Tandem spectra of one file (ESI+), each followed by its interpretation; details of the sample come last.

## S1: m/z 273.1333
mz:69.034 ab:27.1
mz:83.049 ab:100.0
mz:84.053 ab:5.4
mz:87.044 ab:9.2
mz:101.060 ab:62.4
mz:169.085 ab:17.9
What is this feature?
Likely formula C13H20O6 ([M+H]+, ion C13H21O6+). Retention time: 7.9 min.
Annotated peaks: m/z 69.034 C4H5O+; m/z 83.049 C5H7O+; m/z 87.044 C4H7O2+; m/z 101.060 C5H9O2+; m/z 169.085 C9H13O3+
Candidates for C13H20O6 [M+H]+, with the chance of each: 16% CC1CCC(=O)OC(C)CC(=O)OC(C)CC(=O)O1 (in silico); 8% CCC1CC(=O)OC(C)CC(=O)OC(C)CC(=O)O1; 76% not listed

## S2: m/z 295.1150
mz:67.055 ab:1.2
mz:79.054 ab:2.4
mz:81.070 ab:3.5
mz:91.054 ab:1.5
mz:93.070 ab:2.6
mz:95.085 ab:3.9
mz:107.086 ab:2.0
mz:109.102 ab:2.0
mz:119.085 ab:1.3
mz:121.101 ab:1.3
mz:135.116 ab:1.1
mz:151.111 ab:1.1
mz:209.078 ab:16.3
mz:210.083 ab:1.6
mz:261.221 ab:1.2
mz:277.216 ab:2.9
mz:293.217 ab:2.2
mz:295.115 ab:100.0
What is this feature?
Likely formula C13H20O6 ([M+Na]+, ion C13H20NaO6+). Retention time: 7.7 min.
Annotated peaks: m/z 67.055 C5H7+; m/z 79.054 C6H7+; m/z 81.070 C6H9+; m/z 91.054 C7H7+; m/z 93.070 C7H9+; m/z 95.085 C7H11+; m/z 107.086 C8H11+; m/z 109.102 C8H13+; m/z 119.085 C9H11+; m/z 121.101 C9H13+; m/z 135.116 C10H15+; m/z 151.111 C10H15O+; m/z 209.078 C9H14NaO4+ (C4H6O2 lost); m/z 295.115 C13H20NaO6+ (precursor)

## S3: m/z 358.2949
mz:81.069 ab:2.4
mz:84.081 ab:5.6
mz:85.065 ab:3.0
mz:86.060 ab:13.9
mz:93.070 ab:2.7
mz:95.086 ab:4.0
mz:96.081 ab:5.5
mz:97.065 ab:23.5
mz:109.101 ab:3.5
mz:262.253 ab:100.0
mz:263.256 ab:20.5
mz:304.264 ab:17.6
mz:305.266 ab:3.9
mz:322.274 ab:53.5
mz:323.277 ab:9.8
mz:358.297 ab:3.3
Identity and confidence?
Ion formula C20H40NO4+; adduct and structure open. Retention time: 8.2 min.
Annotated peaks: m/z 84.081 C5H10N+; m/z 86.060 C4H8NO+; m/z 95.086 C7H11+; m/z 96.081 C6H10N+; m/z 97.065 C6H9O+; m/z 262.253 C18H32N+ (C2H8O4 lost); m/z 304.264 C20H34NO+ (3 H2O lost); m/z 322.274 C20H36NO2+ (2 H2O lost); m/z 358.297 C20H40NO4+ (precursor)

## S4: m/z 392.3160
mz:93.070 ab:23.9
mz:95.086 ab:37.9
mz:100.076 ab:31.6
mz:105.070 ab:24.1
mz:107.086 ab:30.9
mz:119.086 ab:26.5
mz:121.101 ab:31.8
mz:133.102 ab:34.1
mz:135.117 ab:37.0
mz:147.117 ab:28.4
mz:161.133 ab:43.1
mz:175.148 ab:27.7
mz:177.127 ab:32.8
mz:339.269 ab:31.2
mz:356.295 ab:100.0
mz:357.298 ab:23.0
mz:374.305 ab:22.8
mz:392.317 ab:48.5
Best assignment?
Ion formula C24H42NO3+; adduct and structure open. Retention time: 8.0 min.
Annotated peaks: m/z 93.070 C7H9+; m/z 95.086 C7H11+; m/z 100.076 C5H10NO+; m/z 105.070 C8H9+; m/z 107.086 C8H11+; m/z 119.086 C9H11+; m/z 121.101 C9H13+; m/z 133.102 C10H13+; m/z 135.117 C10H15+; m/z 147.117 C11H15+; m/z 161.133 C12H17+; m/z 175.148 C13H19+; m/z 177.127 C12H17O+; m/z 339.269 C24H35O+ (2 H2O + NH3 lost); m/z 356.295 C24H38NO+ (2 H2O lost); m/z 374.305 C24H40NO2+ (H2O lost); m/z 392.317 C24H42NO3+ (precursor)

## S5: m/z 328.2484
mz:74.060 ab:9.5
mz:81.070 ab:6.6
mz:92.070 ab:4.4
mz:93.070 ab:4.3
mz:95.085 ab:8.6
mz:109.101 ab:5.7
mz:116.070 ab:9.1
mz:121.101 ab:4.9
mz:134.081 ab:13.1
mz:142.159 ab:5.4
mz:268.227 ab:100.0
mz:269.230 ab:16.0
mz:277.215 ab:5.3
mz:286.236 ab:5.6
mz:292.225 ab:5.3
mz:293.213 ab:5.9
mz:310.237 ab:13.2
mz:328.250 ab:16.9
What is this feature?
Ion formula C18H34NO4+; adduct and structure open. Retention time: 7.6 min.
Annotated peaks: m/z 74.060 C3H8NO+; m/z 81.070 C6H9+; m/z 92.070 C3H10NO2+; m/z 93.070 C7H9+; m/z 95.085 C7H11+; m/z 109.101 C8H13+; m/z 116.070 C5H10NO2+; m/z 121.101 C9H13+; m/z 134.081 C5H12NO3+; m/z 142.159 C9H20N+; m/z 268.227 C16H30NO2+ (C2H4O2 lost); m/z 310.237 C18H32NO3+ (H2O lost); m/z 328.250 C18H34NO4+ (precursor)

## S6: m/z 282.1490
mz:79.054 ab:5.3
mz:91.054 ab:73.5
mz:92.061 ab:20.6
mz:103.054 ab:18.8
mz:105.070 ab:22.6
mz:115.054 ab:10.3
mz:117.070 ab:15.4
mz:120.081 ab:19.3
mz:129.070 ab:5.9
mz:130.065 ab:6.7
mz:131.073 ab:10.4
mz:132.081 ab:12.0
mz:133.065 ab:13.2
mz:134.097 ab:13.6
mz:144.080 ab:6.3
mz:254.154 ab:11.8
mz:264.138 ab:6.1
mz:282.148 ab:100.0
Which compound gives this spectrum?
Ion formula C18H20NO2+; adduct and structure open. Retention time: 7.9 min.
Annotated peaks: m/z 79.054 C6H7+; m/z 91.054 C7H7+; m/z 92.061 C7H8+•; m/z 103.054 C8H7+; m/z 105.070 C8H9+; m/z 115.054 C9H7+; m/z 117.070 C9H9+; m/z 120.081 C8H10N+; m/z 129.070 C10H9+; m/z 130.065 C9H8N+; m/z 131.073 C9H9N+•; m/z 132.081 C9H10N+; m/z 133.065 C9H9O+; m/z 134.097 C9H12N+; m/z 144.080 C10H10N+; m/z 254.154 C17H20NO+ (CO lost); m/z 264.138 C18H18NO+ (H2O lost); m/z 282.148 C18H20NO2+ (precursor)

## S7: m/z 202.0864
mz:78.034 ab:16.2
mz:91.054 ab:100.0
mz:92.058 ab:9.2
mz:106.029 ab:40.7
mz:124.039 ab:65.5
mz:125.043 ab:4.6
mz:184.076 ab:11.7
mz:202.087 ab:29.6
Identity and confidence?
Ion formula C12H12NO2+; adduct and structure open. Retention time: 7.6 min.
Annotated peaks: m/z 78.034 C5H4N+; m/z 91.054 C7H7+; m/z 106.029 C6H4NO+ (C6H8O lost); m/z 124.039 C6H6NO2+ (C6H6 lost); m/z 184.076 C12H10NO+ (H2O lost); m/z 202.087 C12H12NO2+ (precursor)

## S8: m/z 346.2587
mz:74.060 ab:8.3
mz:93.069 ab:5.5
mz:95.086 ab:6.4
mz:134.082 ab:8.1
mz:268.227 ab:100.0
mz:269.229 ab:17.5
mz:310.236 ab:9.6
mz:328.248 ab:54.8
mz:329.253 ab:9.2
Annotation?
Likely formula C18H35NO5 ([M+H]+, ion C18H36NO5+). Retention time: 7.7 min.
Annotated peaks: m/z 74.060 C3H8NO+; m/z 93.069 C7H9+; m/z 95.086 C7H11+; m/z 134.082 C5H12NO3+; m/z 268.227 C16H30NO2+ (C2H6O3 lost); m/z 328.248 C18H34NO4+ (H2O lost)

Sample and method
Species: Burkholderia cenocepacia
MS platform: impact II
Preparation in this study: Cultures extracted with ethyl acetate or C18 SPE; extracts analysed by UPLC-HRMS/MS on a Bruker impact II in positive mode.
Sample: genotype: wild type; method: positive mode, impact II; medium: synthetic CF sputum medium (SCFM2); strain: K56-2
Data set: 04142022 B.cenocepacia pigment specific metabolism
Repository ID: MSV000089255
